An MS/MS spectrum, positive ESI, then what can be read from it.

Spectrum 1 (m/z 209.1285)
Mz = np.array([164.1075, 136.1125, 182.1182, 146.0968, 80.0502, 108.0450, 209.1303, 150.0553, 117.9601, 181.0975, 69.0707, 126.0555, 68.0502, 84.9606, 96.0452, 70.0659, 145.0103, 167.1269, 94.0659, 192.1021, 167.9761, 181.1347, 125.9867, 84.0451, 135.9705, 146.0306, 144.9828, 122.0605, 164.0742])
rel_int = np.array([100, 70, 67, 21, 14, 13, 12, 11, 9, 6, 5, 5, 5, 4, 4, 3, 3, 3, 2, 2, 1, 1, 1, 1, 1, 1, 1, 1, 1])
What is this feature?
The ion is C11H17N2O2+. Confidence 0.95. Observed at 11.9 min.
Peak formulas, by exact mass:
  68.0502 C4H6N+ (loss of C7H11NO2)
  69.0707 C5H9+ (loss of C6H8N2O2)
  80.0502 C5H6N+ (loss of C6H11NO2)
  96.0452 C5H6NO+ (loss of C6H11NO)
  108.0450 C6H6NO+ (loss of C5H11NO)
  126.0555 C6H8NO2+ (loss of C5H9N)
  136.1125 C9H14N+ (loss of C2H3NO2)
  146.0968 C10H12N+ (loss of CH5NO2)
  150.0553 C8H8NO2+ (loss of C3H9N)
  164.1075 C10H14NO+ (loss of CH3NO)
  181.0975 C9H13N2O2+ (loss of C2H4)
  182.1182 C10H16NO2+ (loss of HCN)
  209.1303 precursor

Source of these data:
Source given for the study: cereal vinegar sediment (food)
Instrument: Q Exactive HF-X
Material: cereal vinegar sediment
Extract: 80% methanol
Method: positive mode, HSS T3, Q Exactive HF-X
Data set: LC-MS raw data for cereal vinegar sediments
